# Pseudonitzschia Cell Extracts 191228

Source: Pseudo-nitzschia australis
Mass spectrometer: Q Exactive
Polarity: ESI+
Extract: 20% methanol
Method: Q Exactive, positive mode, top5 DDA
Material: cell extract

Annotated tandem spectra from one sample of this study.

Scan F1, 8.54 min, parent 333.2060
strong (>30%): 333.206 [C20H29O4+ (precursor)] 93.070 [C7H9+] 297.185 [C20H25O2+ (2 H2O lost)] 79.055 [C6H7+] 131.086 [C10H11+] 315.195 [C20H27O3+ (H2O lost)] 91.055 [C7H7+] 81.071 [C6H9+] 119.086 [C9H11+] 107.086 [C8H11+] 117.070 [C9H9+] 105.070 [C8H9+] 95.086 [C7H11+] 145.101 [C11H13+]
Annotation: Ion formula C20H29O4+; adduct and structure open.

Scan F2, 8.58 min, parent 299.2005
strong (>30%): 299.201 [C20H27O2+ (precursor)] 133.101 [C10H13+]
medium (5-30%): 171.117 [C13H15+] 95.086 [C7H11+] 143.086 [C11H11+] 93.070 [C7H9+] 129.070 [C10H9+] 117.070 [C9H9+] 131.086 [C10H11+] 119.086 [C9H11+] 91.055 [C7H7+] 121.101 [C9H13+] 157.101 [C12H13+] 145.101 [C11H13+]
Annotation: Ion formula C20H27O2+; adduct and structure open.

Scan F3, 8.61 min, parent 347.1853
strong (>30%): 109.065 [C7H9O+] 81.071 [C6H9+] 347.184 [C20H27O5+ (precursor)]
medium (5-30%): 79.055 [C6H7+] 117.070 [C9H9+] 93.070 [C7H9+] 131.086 [C10H11+] 329.175 [C20H25O4+ (H2O lost)] 91.055 [C7H7+] 135.081 [C9H11O+] 105.070 [C8H9+] 161.096 [C11H13O+] 159.081 [C11H11O+] 177.091 [C11H13O2+]
Annotation: Ion formula C20H27O5+; adduct and structure open.

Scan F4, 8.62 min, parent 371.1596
strong (>30%): 335.183 [C17H28NaO5+ (HCl lost)] 371.158 [C17H29ClNaO5+ (precursor)]
medium (5-30%): 223.094 [C10H16NaO4+] 237.110 [C11H18NaO4+]
weak (<5%): 353.174 333.169 93.070 123.081 123.043 119.085 273.110 97.065 79.055 205.083
Annotation: Ion C17H29ClNaO5+, likely [M+Na]+ of C17H29ClO5; structure open.

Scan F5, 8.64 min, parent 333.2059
strong (>30%): 333.205 [C20H29O4+ (precursor)] 297.185 [C20H25O2+ (2 H2O lost)] 131.086 [C10H11+] 81.070 [C6H9+] 315.195 91.055 [C7H7+] 95.086 [C7H11+] 93.070 [C7H9+] 79.055 [C6H7+] 119.086 [C9H11+] 149.096 [C10H13O+] 117.070 [C9H9+] 105.070 [C8H9+] 107.086 [C8H11+]
Annotation: Ion formula C20H29O4+; adduct and structure open.

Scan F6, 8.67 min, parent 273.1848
strong (>30%): 273.185 [C18H25O2+ (precursor)]
medium (5-30%): 145.101 [C11H13+] 131.086 [C10H11+] 159.117 [C12H15+] 255.174 [C18H23O+ (H2O lost)] 117.070 [C9H9+] 171.117 [C13H15+] 95.086 [C7H11+] 157.102 [C12H13+] 105.070 [C8H9+] 107.086 [C8H11+] 119.086 [C9H11+] 237.164 [C18H21+ (2 H2O lost)] 143.086 [C11H11+]
Annotation: Ion formula C18H25O2+; adduct and structure open.

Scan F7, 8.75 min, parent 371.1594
strong (>30%): 335.183 [C17H28NaO5+ (HCl lost)] 371.157 [C17H29ClNaO5+ (precursor)]
medium (5-30%): 223.094 [C10H16NaO4+] 333.167
weak (<5%): 353.173 219.099 123.081 95.086 237.109 109.065 129.070 133.102 131.085 317.172
Annotation: Ion C17H29ClNaO5+, likely [M+Na]+ of C17H29ClO5; structure open.

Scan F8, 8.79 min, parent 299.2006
strong (>30%): 299.201 [C20H27O2+ (precursor)]
medium (5-30%): 171.117 [C13H15+] 133.102 [C10H13+] 129.070 [C10H9+] 143.086 [C11H11+] 95.086 [C7H11+] 93.070 [C7H9+] 117.070 [C9H9+] 239.179 [C18H23+ (C2H4O2 lost)] 131.086 [C10H11+] 281.190 [C20H25O+ (H2O lost)] 105.070 [C8H9+] 157.101 [C12H13+] 185.133 [C14H17+]
Annotation: Ion formula C20H27O2+; adduct and structure open.
